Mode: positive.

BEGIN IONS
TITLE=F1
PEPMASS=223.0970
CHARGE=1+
81.0343 273 C5H5O+ loss of C7H10O3
91.0550 152 C7H7+ loss of C5H8O4
93.0706 119 C7H9+ loss of C5H6O4
107.0862 120 C8H11+ loss of C4H4O4
117.0704 999 C9H9+ loss of C3H6O4
119.0861 121 C9H11+ loss of C3H4O4
121.0654 106 C8H9O+ loss of C4H6O3
131.0861 162 C10H11+ loss of C2H4O4
135.0809 265 C9H11O+ loss of C3H4O3
149.0966 194 C10H13O+ loss of C2H2O3
163.0759 126 C10H11O2+ loss of C2H4O2
177.0917 197 C11H13O2+ loss of CH2O2
195.1024 93 C11H15O3+ loss of CO
205.0866 98 C12H13O3+ loss of H2O
END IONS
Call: Ion formula C12H15O4+; adduct and structure open. RT 11.6 min.

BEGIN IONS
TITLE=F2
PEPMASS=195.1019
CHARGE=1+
79.0551 228 C6H7+ loss of C5H8O3
93.0707 515 C7H9+ loss of C4H6O3
107.0863 450 C8H11+ loss of C3H4O3
117.0706 395 C9H9+ loss of C2H6O3
121.0654 342 C8H9O+ loss of C3H6O2
121.1018 170 C9H13+ loss of C2H2O3
131.0861 292 C10H11+ loss of CH2O2 + H2O
135.0810 844 C9H11O+ loss of C2H4O2
135.1172 151
149.0967 730 C10H13O+ loss of CH2O2
153.0553 210 C8H9O3+ loss of C3H6
177.0552 264
177.0917 445 C11H13O2+ loss of H2O
195.1022 999 C11H15O3+ precursor
END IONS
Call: Ion formula C11H15O3+; adduct and structure open. RT 11.7 min.

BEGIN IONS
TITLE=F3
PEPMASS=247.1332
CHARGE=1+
105.0706 365 C8H9+ loss of C7H10O3
111.0448 496 C6H7O2+ loss of C9H12O
119.0862 442 C9H11+ loss of C6H8O3
131.0861 379 C10H11+ loss of C5H8O3
145.1017 619 C11H13+ loss of C4H6O3
158.0732 309 C11H10O+•
159.0811 786 C11H11O+ loss of C4H8O2
159.1174 500 C12H15+ loss of C3H4O3
183.1177 288 C14H15+ loss of CH2O2 + H2O
187.1125 451 C13H15O+ loss of C2H4O2
199.1126 322 C14H15O+ loss of CH4O2
211.1122 342 C15H15O+ loss of 2 H2O
229.1226 300 C15H17O2+ loss of H2O
247.1333 999 C15H19O3+ precursor
END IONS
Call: Ion formula C15H19O3+; adduct and structure open. RT 11.7 min.

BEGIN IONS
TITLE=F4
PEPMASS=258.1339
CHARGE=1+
81.0344 87 C5H5O+ loss of C7H15NO4
117.0705 999 C9H9+ loss of C3H11NO5
119.0862 69 C9H11+ loss of C3H9NO5
121.0654 47 C8H9O+ loss of C4H11NO4
135.0811 75 C9H11O+ loss of C3H9NO4
149.0967 72 C10H13O+ loss of C2H7NO4
159.0811 64 C11H11O+ loss of CH9NO4
163.0759 368 C10H11O2+ loss of C2H9NO3
177.0917 309 C11H13O2+ loss of CH7NO3
195.1025 457 C11H15O3+ loss of CH5NO2
205.0867 147 C12H13O3+ loss of 2 H2O + NH3
223.0974 112 C12H15O4+ loss of H2O + NH3
241.1080 52 C12H17O5+ loss of NH3
END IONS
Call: Ion formula C12H20NO5+; adduct and structure open. RT 11.7 min.

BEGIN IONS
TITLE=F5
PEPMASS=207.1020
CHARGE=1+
79.0551 54 C6H7+ loss of C6H8O3
81.0343 65 C5H5O+ loss of C7H10O2
91.0550 122 C7H7+ loss of C5H8O3
105.0706 101 C8H9+ loss of C4H6O3
119.0861 362 C9H11+ loss of C3H4O3
129.0705 79 C10H9+ loss of C2H6O3
133.1017 253 C10H13+ loss of C2H2O3
143.0860 158 C11H11+ loss of CH2O2 + H2O
147.0809 380 C10H11O+ loss of C2H4O2
161.0966 999 C11H13O+ loss of CH2O2
163.1124 56 C11H15O+ loss of CO2
179.1070 106 C11H15O2+ loss of CO
189.0917 579 C12H13O2+ loss of H2O
207.1013 132 C12H15O3+ precursor
END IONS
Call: Ion formula C12H15O3+; adduct and structure open. RT 11.7 min.

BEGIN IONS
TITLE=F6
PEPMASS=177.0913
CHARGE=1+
59.0502 69 C3H7O+ loss of C8H6O
79.0551 48 C6H7+ loss of C5H6O2
91.0550 99 C7H7+ loss of C4H6O2
93.0706 70 C7H9+ loss of C4H4O2
105.0707 71 C8H9+ loss of C3H4O2
117.0705 999 C9H9+ loss of C2H4O2
121.1018 73 C9H13+ loss of C2O2
131.0861 361 C10H11+ loss of CH2O2
135.0810 84 C9H11O+ loss of C2H2O
145.0290 132
149.0605 52 C9H9O2+ loss of C2H4
149.0967 206 C10H13O+ loss of CO
159.0809 131 C11H11O+ loss of H2O
177.0916 329 C11H13O2+ precursor
END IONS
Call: Ion formula C11H13O2+; adduct and structure open. Co-elutes with F1, which gives this ion as a fragment: possibly formed in the source. RT 11.7 min.

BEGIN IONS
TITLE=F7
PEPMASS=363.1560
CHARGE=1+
84.0817 49 C5H10N+
147.0446 58 C9H7O2+
152.0712 243 C8H10NO2+
166.0869 361 C9H12NO2+ loss of C9H11NO4
194.0820 999 C10H12NO3+ loss of C8H11NO3
251.0478 110
275.1403 119 C15H19N2O3+ loss of C3H4O3
281.1871 46
303.1352 136 C16H19N2O4+ loss of C2H4O2
345.1457 41 C18H21N2O5+ loss of H2O
END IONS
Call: Ion formula C18H23N2O6+; adduct and structure open. RT 11.7 min.

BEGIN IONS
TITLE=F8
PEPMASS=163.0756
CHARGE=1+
57.0709 114
79.0551 72 C6H7+ loss of C4H4O2
89.0606 175
91.0550 999 C7H7+ loss of C3H4O2
93.0707 101 C7H9+ loss of C3H2O2
107.0863 85 C8H11+ loss of C2O2
117.0706 387 C9H9+ loss of CH2O2
119.0862 353 C9H11+ loss of CO2
121.0654 106 C8H9O+ loss of C2H2O
135.1174 101
136.0763 210
145.0653 77 C10H9O+ loss of H2O
145.1018 146
163.0759 218 C10H11O2+ precursor
END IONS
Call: Ion formula C10H11O2+; adduct and structure open. RT 11.7 min.

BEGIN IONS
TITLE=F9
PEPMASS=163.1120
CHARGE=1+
57.0709 124 C4H9+ loss of C7H6O
79.0552 82 C6H7+ loss of C5H8O
89.0606 169
91.0550 999 C7H7+ loss of C4H8O
93.0707 121 C7H9+ loss of C4H6O
107.0863 92 C8H11+ loss of C3H4O
117.0706 366 C9H9+ loss of C2H6O
119.0862 339 C9H11+ loss of C2H4O
121.0655 91 C8H9O+ loss of C3H6
135.1175 97 C10H15+ loss of CO
136.0763 302
145.0652 79
145.1019 122 C11H13+ loss of H2O
163.1124 370 C11H15O+ precursor
END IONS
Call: Ion formula C11H15O+; adduct and structure open. Possibly formed in the source. RT 11.7 min.

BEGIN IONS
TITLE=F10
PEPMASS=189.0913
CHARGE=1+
83.0864 49
91.0550 192 C7H7+ loss of C5H6O2
105.0707 86 C8H9+ loss of C4H4O2
117.0706 51 C9H9+ loss of C3H4O2
119.0862 195 C9H11+ loss of C3H2O2
129.0705 79 C10H9+ loss of C2H4O2
133.1018 226 C10H13+ loss of C2O2
143.0861 181 C11H11+ loss of CH2O2
147.0810 382 C10H11O+ loss of C2H2O
161.0967 999 C11H13O+ loss of CO
162.0555 93
171.0808 62 C12H11O+ loss of H2O
172.0399 154
189.0917 660 C12H13O2+ precursor
END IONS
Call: Ion formula C12H13O2+; adduct and structure open. RT 11.7 min.

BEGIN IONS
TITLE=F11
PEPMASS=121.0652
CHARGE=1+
53.0396 53 C4H5+ loss of C4H4O
67.0551 93 C5H7+ loss of C3H2O
77.0395 63 C6H5+ loss of C2H4O
79.0552 306 C6H7+ loss of C2H2O
84.9605 381
91.0551 310 C7H7+ loss of CH2O
93.0707 999 C7H9+ loss of CO
95.0499 282 C6H7O+ loss of C2H2
103.0550 114 C8H7+ loss of H2O
104.0716 47
105.0455 131
105.0706 103
121.0655 801 C8H9O+ precursor
END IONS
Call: Ion formula C8H9O+; adduct and structure open. Possibly formed in the source. RT 11.7 min.

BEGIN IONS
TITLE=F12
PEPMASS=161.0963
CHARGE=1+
79.0551 110 C6H7+ loss of C5H6O
87.0450 38
91.0550 218 C7H7+ loss of C4H6O
93.0709 31 C7H9+ loss of C4H4O
101.0605 67
105.0706 224 C8H9+ loss of C3H4O
117.0705 158 C9H9+ loss of C2H4O
119.0862 166 C9H11+ loss of C2H2O
128.0627 39 C10H8+•
129.0551 35
133.0654 143 C9H9O+ loss of C2H4
133.1018 213 C10H13+ loss of CO
143.0861 122 C11H11+ loss of H2O
161.0967 999 C11H13O+ precursor
END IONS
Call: Ion formula C11H13O+; adduct and structure open. May be an in-source fragment of F10. RT 11.7 min.

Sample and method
Organism or sample type: Mus musculus
MS platform: Q-Exactive
Study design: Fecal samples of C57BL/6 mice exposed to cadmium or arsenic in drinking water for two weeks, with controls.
Sample: time: 2 weeks exposure; medium: drinking water; method: nanoLC Q-Exactive positive DDA; strain: C57BL/6; material: feces
Data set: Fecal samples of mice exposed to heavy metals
